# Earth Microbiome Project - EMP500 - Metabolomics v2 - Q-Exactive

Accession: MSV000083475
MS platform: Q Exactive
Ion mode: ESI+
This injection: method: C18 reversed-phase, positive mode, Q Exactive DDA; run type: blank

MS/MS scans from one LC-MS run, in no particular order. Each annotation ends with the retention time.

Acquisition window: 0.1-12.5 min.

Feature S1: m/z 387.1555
105.0334; 36 [C7H5O+] / 151.0391; 100 [C8H7O3+] / 174.0916; 34 [C11H12NO+] / 237.1240; 11 [C12H17N2O3+] / 257.9238; 3 /
328.2494; 4
Assignment: C20H23N2O6+; most likely C20H22N2O6 as [M+H]+. No structure assigned. Confidence 1.00. Retention 3.4 min.

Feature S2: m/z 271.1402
68.0497; 2 [C4H6N+] / 74.0603; 3 [C3H8NO+] / 84.0447; 5 [C4H6NO+] / 86.8689; 2 / 97.0761; 29 [C5H9N2+] /
101.0709; 5 [C4H9N2O+] / 123.0462; 2 / 125.0709; 11 [C6H9N2O+] / 142.0975; 18 [C6H12N3O+] / 143.0816; 25 [C6H11N2O2+] /
201.8922; 2 / 225.1351; 3 [C10H17N4O2+ (loss of CH2O2)] / 226.1194; 6 [C10H16N3O3+ (loss of CH3NO)] / 243.0038; 4 / 254.1136; 23 [C11H16N3O4+ (loss of NH3)] /
261.0133; 3 / 271.1403; 100 [C11H19N4O4+ precursor]
Assignment: C11H19N4O4+; most likely C11H18N4O4 as [M+H]+. No structure assigned. Class: Carboxylic acids and derivatives. Confidence 0.96. Retention 0.3 min.
Structure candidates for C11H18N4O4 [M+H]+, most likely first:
0.19 CC1=NC(C(=O)NC(CCC(N)=O)C(=O)O)CCN1 (in silico)
0.03 CN1C(=N)CCC1C(=O)NC(CCC(N)=O)C(=O)O (in silico)
0.78 none of these

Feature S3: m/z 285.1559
56.0499; 4 [C3H6N+] / 68.0498; 1 [C4H6N+] / 74.0603; 5 [C3H8NO+] / 97.0761; 16 [C5H9N2+] / 101.0708; 2 [C4H9N2O+] /
125.0710; 3 [C6H9N2O+] / 127.0859; 1 [C6H11N2O+] / 143.0817; 24 [C6H11N2O2+] / 149.0708; 2 [C8H9N2O+] / 161.0927; 1 [C6H13N2O3+] /
180.1132; 16 [C9H14N3O+] / 208.1087; 1 [C10H14N3O2+ (loss of C2H7NO2)] / 225.1343; 3 [C10H17N4O2+ (loss of C2H4O2)] / 226.1183; 1 [C10H16N3O3+ (loss of C2H5NO)] / 239.1501; 12 [C11H19N4O2+ (loss of CH2O2)] /
244.1300; 1 [C10H18N3O4+ (loss of C2H3N)] / 267.1449; 3 [C12H19N4O3+ (loss of H2O)] / 285.1559; 100 [C12H21N4O4+ precursor]
Assignment: Composition C12H21N4O4+; not identified further. Confidence 0.94. Retention 0.3 min.

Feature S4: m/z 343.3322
67.9566; 3 / 96.0009; 3 / 131.8762; 4 / 193.8620; 4 / 282.2791; 100 [C18H36NO+ (loss of C2H7NO)] /
326.3047; 15 [C20H40NO2+ (loss of NH3)] / 343.3300; 18 [C20H43N2O2+ precursor]
Assignment: Composition C20H43N2O2+; not identified further. Confidence 0.97. Retention 6.2 min.
Structure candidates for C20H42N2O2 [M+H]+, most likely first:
0.30 N-[2-(2-hydroxyethylamino)ethyl]hexadecanamide, CCCCCCCCCCCCCCCC(=O)NCCNCCO
0.04 N-(2-aminoethyl)-12-hydroxyoctadecanamide, CCCCCCC(O)CCCCCCCCCCC(=O)NCCN
0.04 6-(dodecanoylamino)-N,N-dimethylhexan-1-amine oxide, CCCCCCCCCCCC(=O)NCCCCCC[N+](C)(C)[O-]
0.62 none of these

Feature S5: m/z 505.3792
69.0450; 57 [C3H5N2+] / 203.1432; 3 / 219.1745; 100 [C15H23O+] / 287.2116; 10 [C18H27N2O+] / 505.3783; 10 [C33H49N2O2+ precursor]
Assignment: Composition C33H49N2O2+; not identified further. Confidence 0.98. Retention 6.8 min.

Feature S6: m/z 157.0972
56.0501; 2 [C3H6N+] / 56.9652; 2 / 58.0656; 3 [C3H8N+ (loss of C4H5NO2)] / 72.0811; 2 [C4H10N+ (loss of C3H3NO2)] / 82.0653; 4 [C5H8N+ (loss of C2H5NO2)] /
97.0075; 4 / 101.0710; 8 [C4H9N2O+ (loss of C3H4O)] / 106.9920; 5 / 111.0556; 5 [C5H7N2O+ (loss of C2H6O)] / 111.0918; 39 [C6H11N2+ (loss of CH2O2)] /
114.9703; 2 / 115.0868; 3 [C5H11N2O+ (loss of C2H2O)] / 115.9642; 5 / 125.0024; 10 / 125.0712; 2 [C6H9N2O+ (loss of CH4O)] /
133.9747; 3 / 146.9960; 2 / 157.0973; 100 [C7H13N2O2+ precursor]
Assignment: C7H13N2O2+; most likely C7H12N2O2 as [M+H]+. No structure assigned. Confidence 0.98. Retention 0.4 min.
Structure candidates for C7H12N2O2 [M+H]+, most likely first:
0.36 2-ethyl-1,4,5,6-tetrahydropyrimidine-6-carboxylic acid, CCC1=NCCC(C(=O)O)N1
0.64 none of these

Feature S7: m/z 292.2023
66.9635; 4 / 72.0812; 39 [C4H10N+] / 147.0439; 30 [C9H7O2+] / 178.7829; 7 / 204.1020; 100 [C12H14NO2+ (loss of C4H12N2)] /
275.1761; 27 [C16H23N2O2+ (loss of NH3)] / 292.2007; 31 [C16H26N3O2+ precursor]
Assignment: C16H26N3O2+; most likely C16H25N3O2 as [M+H]+. No structure assigned. Confidence 0.96. Retention 3.1 min.
Structure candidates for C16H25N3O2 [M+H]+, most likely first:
0.19 NCCCCNCCCNC(=O)C=Cc1ccc(O)cc1 (in silico)
0.13 p-Coumaroyl spermidine, NCCCNCCCCNC(=O)C=Cc1ccc(O)cc1
0.68 none of these

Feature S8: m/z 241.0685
83.0106; 3 / 159.0653; 39 [C7H11O4+ (loss of C2H3NaO2)] / 181.0471; 100 [C7H10NaO4+ (loss of C2H4O2)] / 241.0683; 67 [C9H14NaO6+ precursor]
Assignment: triacetin, CC(=O)OCC(COC(C)=O)OC(C)=O; C9H14O6, [M+Na]+. No standard was run. Confidence 0.91. Retention 3.0 min.
Structure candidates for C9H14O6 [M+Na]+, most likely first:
0.91 triacetin, CC(=O)OCC(COC(C)=O)OC(C)=O
0.09 none of these

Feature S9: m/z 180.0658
56.9653; 12 / 94.0653; 17 [C6H8N+ (loss of C3H2O3)] / 116.0016; 10 / 138.0546; 9 [C7H8NO2+ (loss of C2H2O)] / 162.0549; 100 [C9H8NO2+ (loss of H2O)] /
174.9850; 21 / 180.0657; 9 [C9H10NO3+ precursor]
Assignment: C9H10NO3+; most likely C9H9NO3 as [M+H]+. No structure assigned. Confidence 0.95. Retention 3.9 min.
Structure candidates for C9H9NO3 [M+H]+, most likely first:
0.52 3-acetamidobenzoic acid, CC(=O)Nc1cccc(C(=O)O)c1
0.48 none of these
